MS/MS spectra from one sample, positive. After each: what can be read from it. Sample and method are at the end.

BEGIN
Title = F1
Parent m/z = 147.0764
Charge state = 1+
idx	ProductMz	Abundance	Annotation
1	147.0764	0.03	C5H11N2O3+ (precursor)
2	130.0862	0.13
3	130.0499	0.68	C5H8NO3+ (NH3 lost)
4	102.0550	0.09	C4H8NO2+ (CH3NO lost)
5	101.0709	0.05	C4H9N2O+ (CH2O2 lost)
6	87.0441	0.03
7	85.0478	0.02
8	84.0809	0.37
9	84.0445	1.00	C4H6NO+ (CH5NO2 lost)
10	74.0239	0.03
END
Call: [M+H]+, C5H10N2O3, NC(=O)CCC(N)C(=O)O, Glutamine [level 2] Stereochemistry is not determined. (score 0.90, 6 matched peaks). Observed at 0.3 min.

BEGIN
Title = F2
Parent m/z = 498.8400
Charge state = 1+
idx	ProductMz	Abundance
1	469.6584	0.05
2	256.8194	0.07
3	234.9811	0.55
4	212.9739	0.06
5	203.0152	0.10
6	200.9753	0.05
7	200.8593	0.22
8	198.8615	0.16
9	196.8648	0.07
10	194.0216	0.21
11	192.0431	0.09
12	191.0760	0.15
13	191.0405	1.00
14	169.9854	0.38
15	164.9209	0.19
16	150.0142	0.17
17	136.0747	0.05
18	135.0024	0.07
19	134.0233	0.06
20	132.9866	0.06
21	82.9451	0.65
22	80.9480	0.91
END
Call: Unassigned. Observed at 0.3 min.

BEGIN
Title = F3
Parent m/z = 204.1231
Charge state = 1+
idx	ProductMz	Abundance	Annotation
1	204.1229	0.33	C9H18NO4+ (precursor)
2	145.0495	0.14	C6H9O4+ (C3H9N lost)
3	144.1019	0.03
4	85.0285	1.00	C4H5O2+ (C5H13NO2 lost)
5	60.0812	0.16	C3H10N+ (C6H8O4 lost)
END
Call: Ion formula C9H18NO4+; adduct and structure open. Estimated probability 1.00. Observed at 0.3 min.

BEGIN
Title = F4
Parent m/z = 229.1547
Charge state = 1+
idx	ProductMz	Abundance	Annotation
1	229.1547	1.00	C11H21N2O3+ (precursor)
2	186.1057	0.01
3	181.0609	0.01
4	170.0809	0.02	C8H12NO3+ (C3H9N lost)
5	169.9855	0.01
6	142.0863	0.16	C7H12NO2+ (C4H9NO lost)
7	132.0654	0.01	C5H10NO3+ (C6H11N lost)
8	127.0322	0.02
9	124.0757	0.02	C7H10NO+ (C4H11NO2 lost)
10	116.0707	0.01	C5H10NO2+ (C6H11NO lost)
11	114.0660	0.01
12	114.0550	0.01	C5H8NO2+ (C6H13NO lost)
13	112.0505	0.01
14	87.9770	0.01
15	86.0964	0.01
16	70.0654	0.15	C4H8N+ (C7H13NO3 lost)
17	60.0812	0.04	C3H10N+ (C8H11NO3 lost)
18	58.0656	0.02	C3H8N+ (C8H13NO3 lost)
END
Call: Ion formula C11H21N2O3+; adduct and structure open. Estimated probability 0.99. Observed at 0.3 min.
Structure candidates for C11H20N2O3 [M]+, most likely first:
- Tmap, CC(C(=O)N1CCCC1C(=O)[O-])[N+](C)(C)C (30%)
- something else (70%)

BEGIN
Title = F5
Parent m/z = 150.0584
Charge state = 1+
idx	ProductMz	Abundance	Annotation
1	150.0583	0.10	C5H12NO2S+ (precursor)
2	134.0353	0.02
3	133.0317	0.68	C5H9O2S+ (NH3 lost)
4	131.9299	0.03
5	128.0189	0.03
6	105.0566	0.02
7	104.0528	1.00	C4H10NS+ (CH2O2 lost)
8	102.0550	0.27	C4H8NO2+ (CH4S lost)
9	90.9033	0.05
10	87.0264	0.11	C4H7S+ (CH5NO2 lost)
11	85.0285	0.02	C4H5O2+ (CH7NS lost)
12	84.0445	0.04	C4H6NO+ (CH6OS lost)
13	74.0603	0.08	C3H8NO+ (C2H4OS lost)
14	74.0239	0.05	C2H4NO2+ (C3H8S lost)
15	61.0111	0.37	C2H5S+ (C3H7NO2 lost)
16	56.0500	0.99	C3H6N+ (C2H6O2S lost)
END
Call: Methionine, C5H11NO2S, [M+H]+, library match (level 2). SMILES C(=O)(O)C(N)CCSC. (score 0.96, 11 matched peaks). Observed at 0.3 min.

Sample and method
Sample origin: Mus musculus
Acquired on: Q Exactive
Study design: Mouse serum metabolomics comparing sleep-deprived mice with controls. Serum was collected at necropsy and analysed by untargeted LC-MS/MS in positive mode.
Material: serum
Strain: C57BL/6N
Extract: methanol-water (4:1)
Treatment: sleep deprivation
Method: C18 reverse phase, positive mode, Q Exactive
Dataset: ONR Primary - plasma
Accession: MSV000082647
